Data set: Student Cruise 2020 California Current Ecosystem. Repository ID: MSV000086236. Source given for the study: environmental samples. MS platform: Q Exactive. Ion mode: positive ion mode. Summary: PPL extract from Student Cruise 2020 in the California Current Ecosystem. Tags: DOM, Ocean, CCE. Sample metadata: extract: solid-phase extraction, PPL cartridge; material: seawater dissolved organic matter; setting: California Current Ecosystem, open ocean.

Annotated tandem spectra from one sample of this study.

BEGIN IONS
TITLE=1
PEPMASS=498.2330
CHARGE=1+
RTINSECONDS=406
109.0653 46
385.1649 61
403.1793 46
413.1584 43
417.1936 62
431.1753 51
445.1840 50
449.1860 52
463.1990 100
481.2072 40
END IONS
C24H36NO10+; most likely C24H32O10 as [M+NH4]+. No structure assigned. (p = 0.95).
Annotated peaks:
  109.0653 C7H9O+
  385.1649 C22H25O6+
  463.1990 C24H31O9+ (loss of H2O + NH3)
  481.2072 C24H33O10+ (loss of NH3)

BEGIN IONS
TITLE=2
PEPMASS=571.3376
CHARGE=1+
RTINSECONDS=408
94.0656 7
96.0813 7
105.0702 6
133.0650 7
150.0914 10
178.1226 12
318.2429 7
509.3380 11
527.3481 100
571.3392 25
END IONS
C32H47N2O7+; most likely C32H46N2O7 as [M+H]+. No structure assigned. (p = 0.90).
Annotated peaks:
  94.0656 C6H8N+
  96.0813 C6H10N+
  105.0702 C8H9+
  133.0650 C9H9O+
  150.0914 C9H12NO+
  178.1226 C11H16NO+
  318.2429 C20H32NO2+
  509.3380 C31H45N2O4+ (loss of CH2O3)
  527.3481 C31H47N2O5+ (loss of CO2)
  571.3392 C32H47N2O7+ precursor

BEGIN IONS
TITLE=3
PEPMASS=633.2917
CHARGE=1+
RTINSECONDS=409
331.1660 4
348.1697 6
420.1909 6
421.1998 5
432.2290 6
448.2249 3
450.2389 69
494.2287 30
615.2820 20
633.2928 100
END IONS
C34H41N4O8+; most likely C34H40N4O8 as [M+H]+. No structure assigned. (p = 0.96).
Annotated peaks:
  331.1660 C18H23N2O4+
  432.2290 C26H30N3O3+
  448.2249 C26H30N3O4+
  450.2389 C26H32N3O4+
  494.2287 C27H32N3O6+
  615.2820 C34H39N4O7+ (loss of H2O)
  633.2928 C34H41N4O8+ precursor

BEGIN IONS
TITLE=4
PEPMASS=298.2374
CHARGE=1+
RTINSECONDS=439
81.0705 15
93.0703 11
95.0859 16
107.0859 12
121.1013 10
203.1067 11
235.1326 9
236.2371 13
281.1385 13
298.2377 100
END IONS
Composition C17H32NO3+; not identified further. (p = 1.00).
Annotated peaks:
  81.0705 C6H9+
  93.0703 C7H9+
  95.0859 C7H11+
  107.0859 C8H11+
  121.1013 C9H13+
  236.2371 C16H30N+ (loss of CH2O3)
  298.2377 C17H32NO3+ precursor

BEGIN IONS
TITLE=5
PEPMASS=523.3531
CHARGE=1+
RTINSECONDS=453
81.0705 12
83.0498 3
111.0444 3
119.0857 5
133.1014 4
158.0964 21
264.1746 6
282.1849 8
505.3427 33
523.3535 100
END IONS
Composition C32H47N2O4+; not identified further. (p = 0.93).
Annotated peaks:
  81.0705 C6H9+
  83.0498 C5H7O+
  111.0444 C6H7O2+
  119.0857 C9H11+
  133.1014 C10H13+
  158.0964 C11H12N+
  264.1746 C19H22N+
  505.3427 C32H45N2O3+ (loss of H2O)
  523.3535 C32H47N2O4+ precursor

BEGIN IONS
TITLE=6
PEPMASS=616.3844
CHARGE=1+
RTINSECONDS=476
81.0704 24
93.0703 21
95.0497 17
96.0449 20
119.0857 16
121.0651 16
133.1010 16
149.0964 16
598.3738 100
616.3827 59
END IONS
Composition C35H54NO8+; not identified further. (p = 0.98).
Annotated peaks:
  81.0704 C6H9+
  93.0703 C7H9+
  95.0497 C6H7O+
  96.0449 C5H6NO+
  119.0857 C9H11+
  121.0651 C8H9O+
  133.1010 C10H13+
  149.0964 C10H13O+
  598.3738 C35H52NO7+ (loss of H2O)
  616.3827 C35H54NO8+ precursor

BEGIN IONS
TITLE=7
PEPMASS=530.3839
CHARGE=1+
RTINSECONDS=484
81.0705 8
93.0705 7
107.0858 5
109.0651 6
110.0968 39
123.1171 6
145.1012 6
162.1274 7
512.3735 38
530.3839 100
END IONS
Composition C32H52NO5+; not identified further. (p = 1.00).
Annotated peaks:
  81.0705 C6H9+
  93.0705 C7H9+
  107.0858 C8H11+
  109.0651 C7H9O+
  110.0968 C7H12N+
  123.1171 C9H15+
  145.1012 C11H13+
  162.1274 C11H16N+
  512.3735 C32H50NO4+ (loss of H2O)
  530.3839 C32H52NO5+ precursor

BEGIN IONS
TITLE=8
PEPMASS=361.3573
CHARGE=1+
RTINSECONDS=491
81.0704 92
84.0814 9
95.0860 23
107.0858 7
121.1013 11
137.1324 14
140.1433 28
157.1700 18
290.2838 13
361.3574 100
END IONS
C24H45N2+; most likely C24H44N2 as [M+H]+. No structure assigned. (p = 0.95).
Annotated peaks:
  81.0704 C6H9+
  84.0814 C5H10N+
  95.0860 C7H11+
  107.0858 C8H11+
  121.1013 C9H13+
  137.1324 C10H17+
  140.1433 C9H18N+
  157.1700 C9H21N2+
  361.3574 C24H45N2+ precursor
Possible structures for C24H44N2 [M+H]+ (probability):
  CC(C)=CCCC(C)=CCCC(C)=CCN(CC=C(C)C)CCCCN (in silico), p=21%
  none of these, p=79%

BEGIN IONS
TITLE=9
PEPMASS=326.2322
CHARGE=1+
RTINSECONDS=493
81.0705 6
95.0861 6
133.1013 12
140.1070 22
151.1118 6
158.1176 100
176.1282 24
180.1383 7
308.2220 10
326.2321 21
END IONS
Composition C18H32NO4+; not identified further. (p = 1.00).
Annotated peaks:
  81.0705 C6H9+
  95.0861 C7H11+
  133.1013 C10H13+
  140.1070 C8H14NO+
  151.1118 C10H15O+
  158.1176 C8H16NO2+
  176.1282 C8H18NO3+
  180.1383 C11H18NO+
  308.2220 C18H30NO3+ (loss of H2O)
  326.2321 C18H32NO4+ precursor

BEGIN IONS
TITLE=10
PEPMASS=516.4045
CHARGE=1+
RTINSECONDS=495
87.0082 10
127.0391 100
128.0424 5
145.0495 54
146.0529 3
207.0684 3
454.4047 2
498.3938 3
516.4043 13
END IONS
Formula only (level 4): C32H53NO4, [M+H]+.
Annotated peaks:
  87.0082 C3H3O3+
  127.0391 C6H7O3+
  145.0495 C6H9O4+
  516.4043 C32H54NO4+ precursor

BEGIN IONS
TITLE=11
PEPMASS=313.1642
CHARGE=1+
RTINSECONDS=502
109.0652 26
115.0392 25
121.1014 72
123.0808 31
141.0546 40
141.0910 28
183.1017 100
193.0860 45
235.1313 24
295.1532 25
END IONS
C16H25O6+; most likely C16H24O6 as [M+H]+. No structure assigned. (p = 0.86).
Annotated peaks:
  109.0652 C7H9O+
  115.0392 C5H7O3+
  121.1014 C9H13+
  123.0808 C8H11O+
  141.0546 C7H9O3+
  141.0910 C8H13O2+
  183.1017 C10H15O3+
  193.0860 C11H13O3+

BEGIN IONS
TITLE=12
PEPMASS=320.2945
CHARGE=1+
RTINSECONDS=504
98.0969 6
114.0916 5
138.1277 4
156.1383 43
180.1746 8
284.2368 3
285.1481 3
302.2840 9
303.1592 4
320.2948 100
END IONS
Composition C21H38NO+; not identified further. (p = 0.99).
Annotated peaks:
  98.0969 C6H12N+
  114.0916 C6H12NO+
  138.1277 C9H16N+
  156.1383 C9H18NO+
  180.1746 C12H22N+
  320.2948 C21H38NO+ precursor

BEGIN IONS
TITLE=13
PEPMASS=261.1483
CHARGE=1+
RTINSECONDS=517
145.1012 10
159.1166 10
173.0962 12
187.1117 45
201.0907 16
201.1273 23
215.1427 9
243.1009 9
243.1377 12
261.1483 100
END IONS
Composition C16H21O3+; not identified further. (p = 1.00).
Annotated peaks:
  145.1012 C11H13+
  159.1166 C12H15+
  173.0962 C12H13O+ (loss of C4H8O2)
  187.1117 C13H15O+ (loss of C3H6O2)
  201.0907 C13H13O2+ (loss of C3H8O)
  201.1273 C14H17O+ (loss of C2H4O2)
  261.1483 C16H21O3+ precursor

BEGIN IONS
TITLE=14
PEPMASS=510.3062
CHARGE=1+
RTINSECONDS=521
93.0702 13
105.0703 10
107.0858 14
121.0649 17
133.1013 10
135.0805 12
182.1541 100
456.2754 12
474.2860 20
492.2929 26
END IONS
Composition C27H44NO8+; not identified further. (p = 1.00).
Annotated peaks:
  93.0702 C7H9+
  105.0703 C8H9+
  107.0858 C8H11+
  121.0649 C8H9O+
  133.1013 C10H13+
  135.0805 C9H11O+
  182.1541 C11H20NO+
  456.2754 C27H38NO5+ (loss of 3 H2O)
  474.2860 C27H40NO6+ (loss of 2 H2O)

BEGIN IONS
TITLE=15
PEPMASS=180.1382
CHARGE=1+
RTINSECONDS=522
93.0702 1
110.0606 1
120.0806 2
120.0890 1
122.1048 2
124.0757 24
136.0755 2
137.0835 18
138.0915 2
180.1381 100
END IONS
Composition C11H18NO+; not identified further. (p = 1.00).
Annotated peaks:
  93.0702 C7H9+ (loss of C4H9NO)
  110.0606 C6H8NO+ (loss of C5H10)
  120.0806 C8H10N+ (loss of C3H8O)
  124.0757 C7H10NO+ (loss of C4H8)
  136.0755 C8H10NO+ (loss of C3H8)
  137.0835 C8H11NO+•
  138.0915 C8H12NO+ (loss of C3H6)
  180.1381 C11H18NO+ precursor

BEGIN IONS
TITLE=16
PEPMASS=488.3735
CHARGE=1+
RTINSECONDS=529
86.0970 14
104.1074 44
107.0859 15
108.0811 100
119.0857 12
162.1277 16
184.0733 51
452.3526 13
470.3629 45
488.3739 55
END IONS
Precursor ion composition C30H50NO4+; no structure assigned.
Annotated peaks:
  86.0970 C5H12N+
  104.1074 C5H14NO+
  107.0859 C8H11+
  108.0811 C7H10N+
  119.0857 C9H11+
  162.1277 C11H16N+
  184.0733 C9H12O4+•
  452.3526 C30H46NO2+ (loss of 2 H2O)
  470.3629 C30H48NO3+ (loss of H2O)
  488.3739 C30H50NO4+ precursor

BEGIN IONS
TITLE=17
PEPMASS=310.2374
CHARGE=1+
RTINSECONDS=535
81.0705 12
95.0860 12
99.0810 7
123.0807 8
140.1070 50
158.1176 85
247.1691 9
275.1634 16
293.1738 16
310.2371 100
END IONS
Composition C18H32NO3+; not identified further. (p = 0.96).
Annotated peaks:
  81.0705 C6H9+
  95.0860 C7H11+
  99.0810 C6H11O+
  123.0807 C8H11O+
  140.1070 C8H14NO+
  158.1176 C8H16NO2+
  247.1691 C16H23O2+ (loss of C2H9NO)
  310.2371 C18H32NO3+ precursor

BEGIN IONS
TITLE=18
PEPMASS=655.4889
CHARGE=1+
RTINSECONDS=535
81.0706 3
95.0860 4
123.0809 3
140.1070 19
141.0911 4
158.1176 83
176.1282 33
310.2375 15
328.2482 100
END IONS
Composition C36H67N2O8+; not identified further. (p = 0.99).
Annotated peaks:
  95.0860 C7H11+
  140.1070 C8H14NO+
  158.1176 C8H16NO2+
  176.1282 C8H18NO3+
  328.2482 C18H34NO4+

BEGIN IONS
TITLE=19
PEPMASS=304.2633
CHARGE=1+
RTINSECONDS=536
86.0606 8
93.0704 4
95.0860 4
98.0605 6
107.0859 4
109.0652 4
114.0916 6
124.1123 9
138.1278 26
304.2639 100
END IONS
C20H34NO+; most likely C20H33NO as [M+H]+. No structure assigned. (p = 0.80).
Annotated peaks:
  86.0606 C4H8NO+
  93.0704 C7H9+
  95.0860 C7H11+
  98.0605 C5H8NO+
  107.0859 C8H11+
  109.0652 C7H9O+
  114.0916 C6H12NO+
  124.1123 C8H14N+
  138.1278 C9H16N+
  304.2639 C20H34NO+ precursor

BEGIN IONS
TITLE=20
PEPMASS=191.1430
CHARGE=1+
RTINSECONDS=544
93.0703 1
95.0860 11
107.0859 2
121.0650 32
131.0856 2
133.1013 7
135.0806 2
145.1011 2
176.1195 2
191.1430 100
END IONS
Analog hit: Cashmeran | CC1C(C)(C)C2=C(C(=O)CCC2)C1(C)C | [M+H]+ | delta -16.0313 | -CH4. Likely C13H18O, observed as [M+H]+. The link is tentative.
Annotated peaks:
  93.0703 C7H9+ (loss of C6H10O)
  95.0860 C7H11+ (loss of C6H8O)
  107.0859 C8H11+ (loss of C5H8O)
  121.0650 C8H9O+ (loss of C5H10)
  131.0856 C10H11+ (loss of C3H8O)
  133.1013 C10H13+ (loss of C3H6O)
  135.0806 C9H11O+ (loss of C4H8)
  145.1011 C11H13+ (loss of C2H6O)
  191.1430 C13H19O+ precursor

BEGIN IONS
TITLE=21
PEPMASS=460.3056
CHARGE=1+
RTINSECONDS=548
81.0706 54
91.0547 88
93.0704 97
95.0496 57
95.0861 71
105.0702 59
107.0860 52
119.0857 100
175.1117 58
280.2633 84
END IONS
Composition C27H42NO5+; not identified further. (p = 0.99).
Annotated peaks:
  81.0706 C6H9+
  91.0547 C7H7+
  93.0704 C7H9+
  95.0496 C6H7O+
  95.0861 C7H11+
  105.0702 C8H9+
  107.0860 C8H11+
  119.0857 C9H11+
  175.1117 C12H15O+

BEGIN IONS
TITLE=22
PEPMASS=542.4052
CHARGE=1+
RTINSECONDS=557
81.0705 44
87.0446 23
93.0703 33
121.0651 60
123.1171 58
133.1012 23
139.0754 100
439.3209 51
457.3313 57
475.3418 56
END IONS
C30H56NO7+; most likely C30H52O7 as [M+NH4]+. No structure assigned. (p = 0.96).
Annotated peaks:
  81.0705 C6H9+
  87.0446 C4H7O2+
  93.0703 C7H9+
  121.0651 C8H9O+
  123.1171 C9H15+
  133.1012 C10H13+
  139.0754 C8H11O2+
  439.3209 C29H43O3+
  457.3313 C29H45O4+ (loss of CH11NO3)
  475.3418 C29H47O5+ (loss of CH9NO2)

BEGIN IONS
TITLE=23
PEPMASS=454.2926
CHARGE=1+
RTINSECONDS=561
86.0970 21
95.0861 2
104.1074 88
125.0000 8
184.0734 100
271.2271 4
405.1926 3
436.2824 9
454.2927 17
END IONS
lysophosphatidylcholine; LPC 13:0; C21H44NO7P; [M+H]+. Branching and the place of the chain on the backbone are not determined.
Annotated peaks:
  86.0970 C5H12N+
  104.1074 C5H14NO+
  125.0000 C2H6O4P+
  184.0734 C5H15NO4P+
  436.2824 C21H43NO6P+ (loss of H2O)
  454.2927 C21H45NO7P+ precursor

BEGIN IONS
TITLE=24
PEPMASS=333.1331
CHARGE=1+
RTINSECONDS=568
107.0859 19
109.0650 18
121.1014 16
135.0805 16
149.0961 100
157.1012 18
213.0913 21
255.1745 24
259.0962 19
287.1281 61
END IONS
C18H21O6+; most likely C18H20O6 as [M+H]+. No structure assigned. (p = 0.84).
Annotated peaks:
  107.0859 C8H11+
  109.0650 C7H9O+
  121.1014 C9H13+
  135.0805 C9H11O+
  149.0961 C10H13O+
  157.1012 C12H13+
  213.0913 C14H13O2+
  287.1281 C17H19O4+ (loss of CH2O2)

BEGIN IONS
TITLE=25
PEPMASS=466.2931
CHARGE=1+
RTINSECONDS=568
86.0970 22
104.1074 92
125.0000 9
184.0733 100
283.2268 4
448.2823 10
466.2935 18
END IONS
lysophosphatidylcholine; LPC 14:1; C22H44NO7P; [M+H]+. Double-bond position and branching are not determined.
Annotated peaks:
  86.0970 C5H12N+
  104.1074 C5H14NO+
  125.0000 C2H6O4P+
  184.0733 C5H15NO4P+
  448.2823 C22H43NO6P+ (loss of H2O)
  466.2935 C22H45NO7P+ precursor

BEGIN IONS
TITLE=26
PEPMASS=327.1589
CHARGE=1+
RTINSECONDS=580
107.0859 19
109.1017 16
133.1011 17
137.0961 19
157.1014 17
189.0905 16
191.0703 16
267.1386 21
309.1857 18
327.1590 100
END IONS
Composition C20H23O4+; not identified further. (p = 0.99).
Annotated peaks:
  107.0859 C8H11+
  109.1017 C8H13+
  133.1011 C10H13+
  137.0961 C9H13O+
  157.1014 C12H13+
  191.0703 C11H11O3+
  267.1386 C18H19O2+ (loss of C2H4O2)
  327.1590 C20H23O4+ precursor

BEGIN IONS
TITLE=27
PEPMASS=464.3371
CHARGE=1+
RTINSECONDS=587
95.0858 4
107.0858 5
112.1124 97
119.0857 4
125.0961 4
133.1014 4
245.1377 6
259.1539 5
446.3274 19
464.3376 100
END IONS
Best ion formula, uncertain: C27H46NO5+. (p = 0.84).
Annotated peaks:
  107.0858 C8H11+
  112.1124 C7H14N+
  125.0961 C8H13O+
  259.1539 C13H23O5+
  446.3274 C27H44NO4+ (loss of H2O)
  464.3376 C27H46NO5+ precursor

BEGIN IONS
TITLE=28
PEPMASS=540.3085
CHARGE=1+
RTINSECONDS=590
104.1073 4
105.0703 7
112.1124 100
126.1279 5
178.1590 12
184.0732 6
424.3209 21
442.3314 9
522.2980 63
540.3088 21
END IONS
Level 4: C28H46NO7P | [M+H]+.
Annotated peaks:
  105.0703 C8H9+
  112.1124 C7H14N+
  126.1279 C8H16N+
  178.1590 C12H20N+
  184.0732 C5H15NO4P+
  522.2980 C28H45NO6P+ (loss of H2O)
  540.3088 C28H47NO7P+ precursor

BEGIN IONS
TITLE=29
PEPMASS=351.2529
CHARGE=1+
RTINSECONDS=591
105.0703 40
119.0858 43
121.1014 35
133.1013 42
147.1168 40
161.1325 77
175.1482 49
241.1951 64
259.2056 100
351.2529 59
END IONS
Composition C21H35O4+; not identified further. (p = 1.00).
Annotated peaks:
  105.0703 C8H9+
  119.0858 C9H11+
  121.1014 C9H13+
  133.1013 C10H13+
  147.1168 C11H15+
  161.1325 C12H17+
  175.1482 C13H19+
  241.1951 C18H25+
  259.2056 C18H27O+ (loss of C3H8O3)
  351.2529 C21H35O4+ precursor

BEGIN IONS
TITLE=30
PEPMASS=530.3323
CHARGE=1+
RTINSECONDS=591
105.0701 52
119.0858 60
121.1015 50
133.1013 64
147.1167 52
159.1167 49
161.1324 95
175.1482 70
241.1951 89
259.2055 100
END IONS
C27H48NO9+; most likely C27H44O9 as [M+NH4]+. No structure assigned. (p = 0.97).
Annotated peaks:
  105.0701 C8H9+
  119.0858 C9H11+
  121.1015 C9H13+
  133.1013 C10H13+
  147.1167 C11H15+
  159.1167 C12H15+
  161.1324 C12H17+
  175.1482 C13H19+
  241.1951 C18H25+
  259.2055 C18H27O+

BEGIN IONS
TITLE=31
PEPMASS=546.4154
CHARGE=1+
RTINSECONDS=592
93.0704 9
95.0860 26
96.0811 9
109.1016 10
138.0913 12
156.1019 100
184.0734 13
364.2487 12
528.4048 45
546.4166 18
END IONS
Composition C33H56NO5+; not identified further. (p = 0.98).
Annotated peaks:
  93.0704 C7H9+
  95.0860 C7H11+
  96.0811 C6H10N+
  109.1016 C8H13+
  138.0913 C8H12NO+
  156.1019 C8H14NO2+
  184.0734 C9H12O4+•
  364.2487 C21H34NO4+
  528.4048 C33H54NO4+ (loss of H2O)
  546.4166 C33H56NO5+ precursor

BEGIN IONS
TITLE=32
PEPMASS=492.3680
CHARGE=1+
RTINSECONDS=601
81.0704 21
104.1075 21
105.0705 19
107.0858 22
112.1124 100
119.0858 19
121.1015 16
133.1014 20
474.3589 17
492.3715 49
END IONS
Composition C29H50NO5+; not identified further. (p = 0.93).
Annotated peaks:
  81.0704 C6H9+
  104.1075 C5H14NO+
  105.0705 C8H9+
  107.0858 C8H11+
  112.1124 C7H14N+
  119.0858 C9H11+
  121.1015 C9H13+
  133.1014 C10H13+
  474.3589 C29H48NO4+ (loss of H2O)
  492.3715 C29H50NO5+ precursor

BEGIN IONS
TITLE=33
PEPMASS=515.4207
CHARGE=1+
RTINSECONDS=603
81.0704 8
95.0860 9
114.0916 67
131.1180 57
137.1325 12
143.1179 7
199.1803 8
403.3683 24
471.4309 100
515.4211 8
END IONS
C32H55N2O3+; most likely C32H54N2O3 as [M+H]+. No structure assigned. (p = 0.94).
Annotated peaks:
  81.0704 C6H9+
  95.0860 C7H11+
  114.0916 C6H12NO+
  131.1180 C6H15N2O+
  137.1325 C10H17+
  143.1179 C7H15N2O+
  199.1803 C11H23N2O+
  403.3683 C26H47N2O+
  471.4309 C31H55N2O+ (loss of CO2)
  515.4211 C32H55N2O3+ precursor

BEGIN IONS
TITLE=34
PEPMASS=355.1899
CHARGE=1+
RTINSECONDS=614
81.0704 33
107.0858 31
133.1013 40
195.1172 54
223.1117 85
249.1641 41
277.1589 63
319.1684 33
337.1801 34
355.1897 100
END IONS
Composition C22H27O4+; not identified further. (p = 1.00).
Annotated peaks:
  81.0704 C6H9+
  107.0858 C8H11+
  133.1013 C10H13+
  195.1172 C15H15+
  223.1117 C16H15O+
  249.1641 C19H21+
  277.1589 C20H21O+ (loss of C2H6O3)
  337.1801 C22H25O3+ (loss of H2O)
  355.1897 C22H27O4+ precursor

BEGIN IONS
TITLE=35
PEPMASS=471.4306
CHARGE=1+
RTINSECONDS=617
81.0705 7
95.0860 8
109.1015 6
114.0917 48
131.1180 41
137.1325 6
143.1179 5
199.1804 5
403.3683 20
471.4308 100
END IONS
C31H55N2O+; most likely C31H54N2O as [M+H]+. No structure assigned. (p = 0.97).
Annotated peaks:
  81.0705 C6H9+
  95.0860 C7H11+
  109.1015 C8H13+
  114.0917 C6H12NO+
  131.1180 C6H15N2O+
  137.1325 C10H17+
  143.1179 C7H15N2O+
  199.1804 C11H23N2O+
  403.3683 C26H47N2O+ (loss of C5H8)
  471.4308 C31H55N2O+ precursor
Possible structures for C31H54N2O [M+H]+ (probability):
  CC(=O)NCCCCN(CC=C(C)C)CC=C(C)CCC=C(C)CCC=C(C)CCC=C(C)C (in silico), p=10%
  none of these, p=90%

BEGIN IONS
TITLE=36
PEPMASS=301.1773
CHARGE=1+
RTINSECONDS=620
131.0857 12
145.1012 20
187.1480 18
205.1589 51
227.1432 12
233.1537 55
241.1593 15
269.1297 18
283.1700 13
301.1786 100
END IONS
C17H26NaO3+; most likely C17H26O3 as [M+Na]+. No structure assigned. (p = 0.91).
Annotated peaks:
  131.0857 C10H11+
  145.1012 C11H13+
  187.1480 C14H19+
  205.1589 C14H21O+ (loss of C3H5NaO2)
  227.1432 C16H19O+ (loss of CH7NaO2)
  233.1537 C15H21O2+ (loss of C2H5NaO)
  241.1593 C17H21O+ (loss of H5NaO2)
  301.1786 C17H26NaO3+ precursor

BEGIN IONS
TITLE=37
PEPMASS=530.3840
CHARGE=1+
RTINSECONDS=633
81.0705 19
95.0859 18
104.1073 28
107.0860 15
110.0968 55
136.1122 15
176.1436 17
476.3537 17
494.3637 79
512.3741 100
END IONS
Composition C32H52NO5+; not identified further. (p = 1.00).
Annotated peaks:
  81.0705 C6H9+
  95.0859 C7H11+
  104.1073 C5H14NO+
  107.0860 C8H11+
  110.0968 C7H12N+
  136.1122 C9H14N+
  176.1436 C12H18N+
  476.3537 C32H46NO2+ (loss of 3 H2O)
  494.3637 C32H48NO3+ (loss of 2 H2O)
  512.3741 C32H50NO4+ (loss of H2O)

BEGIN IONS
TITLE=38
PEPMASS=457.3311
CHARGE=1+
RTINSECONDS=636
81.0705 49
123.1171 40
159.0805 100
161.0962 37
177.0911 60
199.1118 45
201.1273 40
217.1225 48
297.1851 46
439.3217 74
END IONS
Composition C29H45O4+; not identified further. (p = 1.00).
Annotated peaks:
  81.0705 C6H9+
  123.1171 C9H15+
  159.0805 C11H11O+
  161.0962 C11H13O+
  177.0911 C11H13O2+
  199.1118 C14H15O+
  201.1273 C14H17O+
  217.1225 C14H17O2+
  297.1851 C20H25O2+
  439.3217 C29H43O3+ (loss of H2O)
